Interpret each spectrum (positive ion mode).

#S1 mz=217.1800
199.1698 61 C12H23O2+ (loss of H2O)
163.1482 28 C12H19+ (loss of 3 H2O)
121.1014 44
109.1014 38 C8H13+
107.0857 33 C8H11+
99.0805 27 C6H11O+
97.1014 23 C7H13+
97.0649 19 C6H9O+
95.0857 72 C7H11+
93.0699 22 C7H9+
88.0758 27
85.0650 52 C5H9O+
83.0857 55 C6H11+
82.9451 18
81.0701 85 C6H9+
80.9481 34
73.0651 23 C4H9O+
71.0495 100 C4H7O+
69.0703 40 C5H9+
67.0546 18 C5H7+
57.0704 18 C4H9+
55.0548 32 C4H7+
Interpretation: Ion C12H25O3+, likely [M+H]+ of C12H24O3; structure open. (p = 0.94). Retention time: 2.9 min.

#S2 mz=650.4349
610.9240 3
456.4950 3
195.1227 3
185.0908 3
177.1127 17 C8H17O4+
147.1019 6 C7H15O3+
134.0898 5
133.0863 61 C6H13O3+
103.0755 4
101.0602 4
92.0347 3
90.0633 4
89.0598 100 C4H9O2+
87.0442 19 C4H7O2+
86.0966 4
76.8906 3
73.0653 3
66.0068 3
62.0386 2
59.0497 7 C3H7O+
Interpretation: Ion C29H64NO14+, likely [M+NH4]+ of C29H60O14; structure open. Class: Organooxygen compounds. (p = 0.91). Retention time: 3.2 min.

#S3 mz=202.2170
202.2170 100 C12H28NO+ (precursor)
186.0502 5
184.2064 8 C12H26N+ (loss of H2O)
157.0496 9
133.0498 5
129.1470 3
129.0184 3
128.1436 14 C8H18N+ (loss of C4H10O)
125.0057 4
123.1169 4
109.1014 6 C8H13+ (loss of C4H15NO)
95.0855 7 C7H11+
86.0966 3 C5H12N+
85.1013 3 C6H13+
81.0701 5 C6H9+
71.0859 5 C5H11+
71.0495 3 C4H7O+
69.0703 3 C5H9+
62.0605 6 C2H8NO+
58.0656 4 C3H8N+
57.0704 8 C4H9+
55.0547 3 C4H7+
Interpretation: Ion C12H28NO+, likely [M+H]+ of C12H27NO; structure open. (p = 0.92). Retention time: 3.3 min.

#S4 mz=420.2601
234.1128 28
209.1178 27 C12H17O3+
139.0757 25 C8H11O2+
137.0965 21 C9H13O+
135.0808 36 C9H11O+
123.0807 54 C8H11O+
121.1015 27
121.0650 20 C8H9O+
117.0662 39
115.0755 36 C6H11O2+
113.0599 39 C6H9O2+
111.0807 40 C7H11O+
109.0651 22 C7H9O+
101.0598 34 C5H9O2+
99.0442 47 C5H7O2+
97.0649 100 C6H9O+
95.0856 39 C7H11+
93.0701 36 C7H9+
90.9767 24
83.0494 19 C5H7O+
74.0967 62
71.0495 21 C4H7O+
Interpretation: Ion formula C20H38NO8+; adduct and structure open. (p = 0.94). Retention time: 3.4 min.

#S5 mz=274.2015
239.1642 11 C14H23O3+ (loss of H2O + NH3)
230.1751 10 C12H24NO3+ (loss of C2H4O)
221.1538 11 C14H21O2+ (loss of 2 H2O + NH3)
213.1966 22
212.1648 100 C12H22NO2+ (loss of C2H6O2)
211.1696 11 C13H23O2+ (loss of CH5NO2)
166.1594 11 C11H20N+
149.1328 11 C11H17+
135.1171 9 C10H15+
123.1170 16
123.0808 9 C8H11O+
121.1014 18
109.1014 13 C8H13+
107.0856 10 C8H11+
99.0805 22 C6H11O+
95.0856 23 C7H11+
85.0650 12 C5H9O+
83.0856 12 C6H11+
81.0701 27 C6H9+
71.0495 13 C4H7O+
69.0702 12 C5H9+
69.0451 10
Interpretation: Ion formula C14H28NO4+; adduct and structure open. (p = 0.97). Retention time: 3.4 min.

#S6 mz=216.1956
198.1860 34 C12H24NO+ (loss of H2O)
181.1589 49 C12H21O+ (loss of H2O + NH3)
163.1483 100 C12H19+ (loss of 2 H2O + NH3)
157.1014 53
137.1329 23
121.1015 49
111.0443 45
109.1013 28 C8H13+
107.0856 44 C8H11+
97.1014 39 C7H13+
97.0650 37 C6H9O+
96.0890 24
95.0856 77 C7H11+
93.0700 27 C7H9+
83.0857 82 C6H11+
81.0701 80 C6H9+
80.9481 48
71.0494 36 C4H7O+
69.0702 51 C5H9+
67.0546 31 C5H7+
57.0704 33 C4H9+
55.0547 39 C4H7+
Interpretation: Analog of 12-Hydroxy lauric acid (O=C(O)CCCCCCCCCCCO); mass difference -0.9840, +HN -O. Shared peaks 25, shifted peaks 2. So [M+H]+ of C12H25NO2. The formula is firmer than the structure. Retention time: 3.5 min.

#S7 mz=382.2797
239.1506 8 C10H23O6+
175.1331 9 C9H19O3+
133.0863 10 C6H13O3+
127.1122 21 C8H15O+
123.0808 24 C8H11O+
123.0418 9
117.0913 37 C6H13O2+
115.0756 84 C6H11O2+
113.0600 11 C6H9O2+
111.0807 10 C7H11O+
109.1014 13 C8H13+
99.0806 18 C6H11O+
99.0441 11 C5H7O2+
97.0650 29 C6H9O+
90.9768 11
89.0599 12 C4H9O2+
74.0967 21
69.0703 10 C5H9+
64.9779 8
59.0497 100 C3H7O+
57.0340 11 C3H5O+
55.0548 8 C4H7+
Interpretation: Ion formula C18H40NO7+; adduct and structure open. (p = 0.96). Retention time: 3.5 min.

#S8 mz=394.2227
210.1210 14
209.1176 100 C12H17O3+
136.0842 5
135.0807 48 C9H11O+
123.0807 2
97.0649 3
89.0598 3
Interpretation: Ion formula C21H32NO6+; adduct and structure open. Class: Benzene and substituted derivatives. (p = 1.00). Retention time: 3.5 min.

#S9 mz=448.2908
157.0860 17 C8H13O3+
153.0914 23 C9H13O2+
141.0913 18 C8H13O2+
139.0755 28 C8H11O2+
137.0963 21 C9H13O+
125.0965 26 C8H13O+
123.0807 69 C8H11O+
121.1015 24
115.0756 42 C6H11O2+
113.0599 47 C6H9O2+
111.0807 54 C7H11O+
109.1014 17 C8H13+
109.0651 31 C7H9O+
107.0856 18 C8H11+
101.0599 33 C5H9O2+
99.0806 17 C6H11O+
99.0442 49 C5H7O2+
97.0649 100 C6H9O+
95.0856 44 C7H11+
74.0967 45
71.0495 18 C4H7O+
59.0497 16 C3H7O+
Interpretation: Ion formula C22H42NO8+; adduct and structure open. (p = 0.97). Retention time: 3.5 min.

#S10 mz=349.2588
296.2301 21
295.2270 100 C18H31O3+ (loss of 3 H2O)
278.2198 18
277.2164 64 C18H29O2+ (loss of H8O4)
165.1276 24 C11H17O+
147.1172 20 C11H15+
139.1121 37 C9H15O+
123.0806 19 C8H11O+
121.1014 51
113.0962 56 C7H13O+
109.1013 17 C8H13+
107.0857 16 C8H11+
99.0806 26 C6H11O+
97.1013 16 C7H13+
97.0649 18 C6H9O+
95.0856 53 C7H11+
93.0699 29 C7H9+
85.1013 53 C6H13+
81.0701 32 C6H9+
74.0967 86
69.0702 23 C5H9+
67.0546 18 C5H7+
Interpretation: Ion C18H37O6+, likely [M+H]+ of C18H36O6; structure open. (p = 0.96). Retention time: 3.6 min.
Ranked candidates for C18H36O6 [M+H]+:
  9,10,12,13-Tetrahydroxyoctadecanoic acid, CCCCCC(O)C(O)CC(O)C(O)CCCCCCCC(=O)O (34%)
  Tetrasclerol E, CCCC(O)C(O)CCC(O)C(O)CCCCCCCCC(=O)O (6%)
  not listed (60%)

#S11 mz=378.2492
151.0966 21 C6H15O4+
125.0600 21 C7H9O2+
123.0807 47 C8H11O+
121.1015 23
115.0757 36 C6H11O2+
113.0599 41 C6H9O2+
111.0808 37 C7H11O+
109.1013 28 C8H13+
109.0651 24 C7H9O+
101.0599 34 C5H9O2+
99.0805 24 C6H11O+
99.0442 58 C5H7O2+
97.0649 59 C6H9O+
95.0856 42 C7H11+
85.0650 27 C5H9O+
81.0700 34 C6H9+
74.0967 100
73.0651 24 C4H9O+
71.0495 24 C4H7O+
69.0703 23 C5H9+
67.0546 23 C5H7+
55.0547 23 C4H7+
Interpretation: Ion formula C18H36NO7+; adduct and structure open. (p = 0.96). Retention time: 3.6 min.

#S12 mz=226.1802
226.1803 85 C13H24NO2+ (precursor)
209.1539 100
180.1749 63 C12H22N+ (loss of CH2O2)
163.1482 36 C12H19+ (loss of CH5NO2)
135.1171 20 C10H15+ (loss of C3H9NO2)
121.1014 36
111.0806 16 C7H11O+
109.1014 33 C8H13+
107.0857 34 C8H11+
97.1013 31 C7H13+
97.0649 32 C6H9O+
95.0856 57 C7H11+
93.0695 23 C7H9+
90.9762 17
85.0644 20 C5H9O+
83.0852 46 C6H11+
81.0696 53 C6H9+
71.0490 37 C4H7O+
69.0697 40 C5H9+
67.0541 25 C5H7+
57.0699 16 C4H9+
55.0543 22 C4H7+
Interpretation: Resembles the [M+H-H2O]+ spectrum of FA 13:1;O2 (m/z 227.1642); the precursor differs by +HN -O. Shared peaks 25, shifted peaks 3. Ion formula C13H24NO2+. The scaffold is a hypothesis. Retention time: 3.7 min.

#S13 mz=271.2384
255.1594 22
253.2277 21 C15H29N2O+ (loss of H2O)
242.2312 17
241.2276 100 C14H29N2O+ (loss of CH2O)
210.2221 12 C14H28N+ (loss of CH3NO2)
195.1385 32
193.1957 30 C14H25+ (loss of CH6N2O2)
149.1327 18 C11H17+
143.1183 12 C7H15N2O+
123.1170 24
121.1014 15
109.1014 57 C8H13+
97.1013 16 C7H13+
97.0649 15 C6H9O+
95.0856 56 C7H11+
83.0857 25 C6H11+
81.0701 28 C6H9+
73.0399 64 C2H5N2O+
72.0447 19 C3H6NO+
69.0702 24 C5H9+
67.0546 15 C5H7+
61.0401 29
Interpretation: Level 4: C15H30N2O2 | [M+H]+. Retention time: 3.7 min.

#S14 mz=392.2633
150.0268 13
149.0235 100 C8H5O3+
141.0915 10 C8H13O2+
137.0965 16 C9H13O+
123.0806 34 C8H11O+
113.0599 23 C6H9O2+
111.0806 13 C7H11O+
101.0599 18 C5H9O2+
99.0441 27 C5H7O2+
97.0649 42 C6H9O+
95.0856 23 C7H11+
93.0700 12 C7H9+
89.0598 13 C4H9O2+
87.0442 14 C4H7O2+
81.0700 12 C6H9+
74.0967 22
73.0651 15 C4H9O+
71.0858 15 C5H11+
71.0495 14 C4H7O+
67.0546 11 C5H7+
59.0496 11 C3H7O+
57.0703 15 C4H9+
Interpretation: Ion formula C19H38NO7+; adduct and structure open. (p = 0.95). Retention time: 3.7 min.

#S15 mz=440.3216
283.1754 5 C12H27O7+
195.1233 6 C8H19O5+
175.1332 10 C9H19O3+
157.1225 4
141.1276 15 C9H17O+
133.0862 10 C6H13O3+
123.1171 7
123.0807 7 C8H11O+
123.0418 5
117.0912 28 C6H13O2+
116.0789 6
115.0756 64 C6H11O2+
99.0806 8 C6H11O+
97.0649 17 C6H9O+
90.9768 12
89.0598 18 C4H9O2+
85.0649 4 C5H9O+
81.0701 7 C6H9+
74.0967 5
69.0702 7 C5H9+
59.0496 100 C3H7O+
57.0340 12 C3H5O+
Interpretation: Ion C21H46NO8+, likely [M+NH4]+ of C21H42O8; structure open. Class: Organooxygen compounds. (p = 0.94). Retention time: 3.8 min.
Ranked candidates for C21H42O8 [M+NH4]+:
  CC(O)COC(C)COC(C)COC(C)COC(C)COC(C)COCC1CO1 (in silico) (10%)
  CC(=O)COC(C)COC(C)COC(C)COC(C)COC(C)COC(C)CO (in silico) (3%)
  not listed (87%)

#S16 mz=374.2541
293.2113 33 C18H29O3+ (loss of CH7NO3)
149.1327 34 C11H17+
137.0964 43 C9H13O+
135.0806 31 C9H11O+
125.0963 41 C8H13O+
123.0806 96 C8H11O+
121.1014 57
119.0857 36 C9H11+
113.0599 96 C6H9O2+
111.0807 54 C7H11O+
109.1013 54 C8H13+
109.0649 34 C7H9O+
107.0855 39 C8H11+
101.0599 39 C5H9O2+
99.0805 30 C6H11O+
99.0441 60 C5H7O2+
97.0649 93 C6H9O+
95.0856 69 C7H11+
93.0699 35 C7H9+
90.9767 31
81.0701 44 C6H9+
74.0967 100
Interpretation: Ion formula C19H36NO6+; adduct and structure open. (p = 0.93). Retention time: 3.8 min.

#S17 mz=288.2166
253.1798 21 C15H25O3+ (loss of H2O + NH3)
235.1695 16 C15H23O2+ (loss of 2 H2O + NH3)
226.1802 100 C13H24NO2+ (loss of C2H6O2)
225.1851 21 C14H25O2+ (loss of CH5NO2)
220.9348 18
217.1589 13 C15H21O+ (loss of H9NO3)
207.1749 11 C14H23O+ (loss of CH7NO3)
189.1644 19 C14H21+ (loss of CH9NO4)
149.1327 36 C11H17+
121.1015 23
109.1013 33 C8H13+
99.0805 13 C6H11O+
97.0650 19 C6H9O+
95.0856 32 C7H11+
90.9767 69
87.0442 13 C4H7O2+
85.0650 18 C5H9O+
83.0857 16 C6H11+
81.0701 19 C6H9+
71.0494 13 C4H7O+
69.0702 15 C5H9+
67.0546 12 C5H7+
Interpretation: Ion formula C15H30NO4+; adduct and structure open. (p = 0.98). Retention time: 3.9 min.

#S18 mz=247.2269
247.2262 9 C14H31O3+ (precursor)
228.2325 6
170.0965 6
156.0809 10
129.1278 5 C8H17O+
124.0873 28
111.1170 18 C8H15+
109.1013 10 C8H13+
101.0963 35 C6H13O+
97.1014 5 C7H13+
95.0856 14 C7H11+
84.0890 9
83.0857 100 C6H11+
81.0700 11 C6H9+
73.0651 7 C4H9O+
71.0495 6 C4H7O+
69.0702 71 C5H9+
67.0546 6 C5H7+
59.0496 50 C3H7O+
58.0656 6
57.0704 11 C4H9+
55.0548 44 C4H7+
Interpretation: Ion C14H31O3+, likely [M+H]+ of C14H30O3; structure open. (p = 0.98). Retention time: 3.9 min.

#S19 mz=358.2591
141.0917 32 C8H13O2+
137.0965 41 C9H13O+
135.1172 33 C10H15+
125.0966 32 C8H13O+
123.1174 31
123.0807 77 C8H11O+
121.1015 77
115.0758 32 C6H11O2+
113.0599 37 C6H9O2+
111.0806 41 C7H11O+
109.1014 40 C8H13+
107.0857 62 C8H11+
99.0806 48 C6H11O+
99.0440 38 C5H7O2+
97.0649 65 C6H9O+
95.0856 65 C7H11+
95.0160 39
93.0700 52 C7H9+
88.0215 33
81.0701 51 C6H9+
74.0967 100
67.0546 35 C5H7+
Interpretation: Ion formula C19H36NO5+; adduct and structure open. (p = 1.00). Retention time: 3.9 min.

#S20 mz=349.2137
349.2133 100 C19H29N2O4+ (precursor)
331.2021 9 C19H27N2O3+ (loss of H2O)
315.1802 7
271.1696 27 C18H23O2+ (loss of CH6N2O2)
245.1903 41 C17H25O+
234.1211 9
233.1176 62 C14H17O3+
232.1335 19 C14H18NO2+
221.1176 14 C13H17O3+
215.1070 12 C14H15O2+
199.1696 7 C12H23O2+
190.1314 12
189.1279 70 C13H17O+
165.0549 17 C9H9O3+
133.0653 15 C9H9O+
123.0806 8 C8H11O+
97.0650 6 C6H9O+
95.0857 7 C7H11+
90.9767 7
81.0701 7 C6H9+
74.0967 23 C4H12N+
57.0704 65 C4H9+
Interpretation: Ion C19H29N2O4+, likely [M+H]+ of C19H28N2O4; structure open. (p = 0.91). Retention time: 3.9 min.

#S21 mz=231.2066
215.1645 16
214.1998 14
214.0613 17
213.1965 100 C12H25N2O+ (loss of H2O)
177.1553 18
170.1906 59 C11H24N+ (loss of CH3NO2)
151.1485 46 C11H19+ (loss of CH8N2O2)
110.1047 12
109.1013 26 C8H13+
97.1013 31 C7H13+
96.0890 21
95.0856 64 C7H11+
85.0650 17 C5H9O+
83.0857 43 C6H11+
81.0701 30 C6H9+
73.0651 14 C4H9O+
73.0400 62 C2H5N2O+
71.0494 12 C4H7O+
69.0703 31 C5H9+
67.0546 14 C5H7+
57.0704 25 C4H9+
55.0548 24 C4H7+
Interpretation: Ion C12H27N2O2+, likely [M+H]+ of C12H26N2O2; structure open. (p = 0.93). Retention time: 4.0 min.
Ranked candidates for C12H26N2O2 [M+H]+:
  NC(=O)NCCCCCCCCCCCO (in silico) (12%)
  not listed (88%)

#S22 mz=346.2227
141.0914 34 C8H13O2+
125.0963 42 C8H13O+
123.1170 43
123.0806 78 C8H11O+
121.1014 58
113.0599 88 C6H9O2+
111.0807 44 C7H11O+
109.1013 64 C8H13+
107.0857 37 C8H11+
101.0599 51 C5H9O2+
99.0805 49 C6H11O+
99.0441 63 C5H7O2+
97.0649 98 C6H9O+
95.0856 100 C7H11+
93.0700 37 C7H9+
90.9766 37
85.0650 40 C5H9O+
81.0701 70 C6H9+
74.0967 41
71.0495 36 C4H7O+
69.0702 46 C5H9+
67.0546 42 C5H7+
Interpretation: Ion formula C17H32NO6+; adduct and structure open. (p = 0.96). Retention time: 4.0 min.

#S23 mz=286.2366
269.2107 30 C16H29O3+ (loss of NH3)
253.1799 27
251.2007 34 C16H27O2+ (loss of H2O + NH3)
251.1637 32
135.1172 39 C10H15+
133.1016 34 C10H13+
123.1170 43
121.1014 48
111.0807 27 C7H11O+
109.1014 94 C8H13+
99.0806 27 C6H11O+
97.0649 60 C6H9O+
95.0856 100 C7H11+
93.0699 35 C7H9+
85.0649 28 C5H9O+
83.0857 38 C6H11+
81.0701 84 C6H9+
74.0968 30
71.0495 36 C4H7O+
69.0703 56 C5H9+
67.0546 36 C5H7+
55.0547 26 C4H7+
Interpretation: Ion formula C16H32NO3+; adduct and structure open. (p = 0.94). Retention time: 4.0 min.

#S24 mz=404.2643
137.0965 26 C9H13O+
123.0807 86 C8H11O+
121.1015 32
115.0755 22 C6H11O2+
113.0598 55 C6H9O2+
111.0806 41 C7H11O+
109.1014 39 C8H13+
109.0650 18 C7H9O+
107.0856 22 C8H11+
101.0598 34 C5H9O2+
99.0806 28 C6H11O+
99.0441 69 C5H7O2+
97.0649 100 C6H9O+
95.0855 59 C7H11+
93.0700 29 C7H9+
83.0857 22 C6H11+
81.0701 28 C6H9+
79.0545 19 C6H7+
74.0967 35
71.0495 26 C4H7O+
69.0702 22 C5H9+
55.0548 19 C4H7+
Interpretation: Ion formula C20H38NO7+; adduct and structure open. (p = 0.97). Retention time: 4.0 min.

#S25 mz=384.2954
368.2732 4
367.2690 16 C18H39O7+ (loss of NH3)
283.1752 6 C12H27O7+
217.1801 5
177.1123 11 C8H17O4+
173.1539 9 C10H21O2+
133.0863 38 C6H13O3+
129.1277 5 C8H17O+
123.0807 11 C8H11O+
121.1015 4
117.0912 4
109.1015 5 C8H13+
97.0650 4
95.0855 5 C7H11+
90.0632 4
89.0598 100 C4H9O2+
85.1013 39 C6H13+
83.0857 4
74.0967 11
73.0651 5 C4H9O+
69.0702 5 C5H9+
57.0704 5 C4H9+
Interpretation: Ion C18H42NO7+, likely [M+NH4]+ of C18H38O7; structure open. Class: Organooxygen compounds. (p = 0.98). Retention time: 4.0 min.
Ranked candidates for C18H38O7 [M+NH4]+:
  CCC(C)CCOCCOCCOCCOCCOCCOCCO (14%)
  CCCCCCOCCOCCOCCOCCOCCOCCO (5%)
  CC(C)CCCOCCOCCOCCOCCOCCOCCO (in silico) (3%)
  not listed (78%)

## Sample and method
Instrument: Q Exactive
Sample: run type: blank
Title: U19 T1000 Serum Untargeted Metabolomics
